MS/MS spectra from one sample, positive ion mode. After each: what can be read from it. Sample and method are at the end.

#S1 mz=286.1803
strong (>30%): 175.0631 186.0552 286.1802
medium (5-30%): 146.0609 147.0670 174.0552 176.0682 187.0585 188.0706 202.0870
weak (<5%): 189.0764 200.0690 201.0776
Ion C18H24NO2+, likely [M+H]+ of C18H23NO2; structure open. Estimated probability 0.97. It comes off at 12.1 min.
Annotated peaks: 286.1802 C18H24NO2+ (precursor) | 202.0870 C12H12NO2+ | 200.0690 C12H10NO2+ | 188.0706 C11H10NO2+ | 186.0552 C11H8NO2+ | 174.0552 C10H8NO2+ | 146.0609 C9H8NO+
Ranked candidates for C18H23NO2 [M+H]+: 1-hydroxy-2-(non-1-en-1-yl)quinolin-4-one, CCCCCCCC=Cc1cc(=O)c2ccccc2n1O (30%) | CCCCCCCC=Cc1[nH]c2ccccc2c(=O)c1O (in silico) (12%) | something else (58%)

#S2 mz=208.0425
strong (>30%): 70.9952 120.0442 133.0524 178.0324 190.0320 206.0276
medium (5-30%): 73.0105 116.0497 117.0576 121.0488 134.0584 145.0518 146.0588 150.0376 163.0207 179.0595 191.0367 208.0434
Composition C10H10NO2S+; not identified further. Likely class: Azoles. Estimated probability 0.99. It comes off at 21.2 min.
Annotated peaks: 208.0434 C10H10NO2S+ (precursor) | 190.0320 C10H8NOS+ | 178.0324 C9H8NOS+ | 163.0207 C9H7OS+ | 150.0376 C8H8NS+ | 146.0588 C9H8NO+ | 120.0442 C7H6NO+ | 116.0497 C8H6N+ | 73.0105 C3H5S+ | 70.9952 C3H3S+

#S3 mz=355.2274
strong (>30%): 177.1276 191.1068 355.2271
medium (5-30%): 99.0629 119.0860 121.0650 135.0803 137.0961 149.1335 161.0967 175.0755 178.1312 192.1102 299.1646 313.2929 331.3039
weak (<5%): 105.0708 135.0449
Ion C23H31O3+, likely [M+H]+ of C23H30O3; structure open. Estimated probability 0.95. It comes off at 13.4 min.
Annotated peaks: 355.2271 C23H31O3+ (precursor) | 299.1646 C19H23O3+ | 191.1068 C12H15O2+ | 177.1276 C12H17O+ | 175.0755 C11H11O2+ | 161.0967 C11H13O+ | 149.1335 C11H17+ | 137.0961 C9H13O+ | 135.0803 C9H11O+ | 135.0449 C8H7O2+ | 121.0650 C8H9O+ | 119.0860 C9H11+ | 105.0708 C8H9+
Ranked candidates for C23H30O3 [M+H]+: Cc1cc(C(C)(C)C)cc(Cc2cc(C(C)(C)C)cc(C=O)c2O)c1O (14%) | something else (86%)

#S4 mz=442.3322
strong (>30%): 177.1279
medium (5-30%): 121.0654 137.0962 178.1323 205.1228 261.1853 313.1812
Ion C28H44NO3+, likely [M+NH4]+ of C28H40O3; structure open. Likely class: Benzene and substituted derivatives. Estimated probability 0.99. It comes off at 15.2 min.
Annotated peaks: 313.1812 C20H25O3+ | 261.1853 C17H25O2+ | 205.1228 C13H17O2+ | 177.1279 C12H17O+ | 137.0962 C9H13O+ | 121.0654 C8H9O+

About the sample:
Acquired on: impact
Run type: blank
Study: Burkholderia trimethoprim LB
Accession: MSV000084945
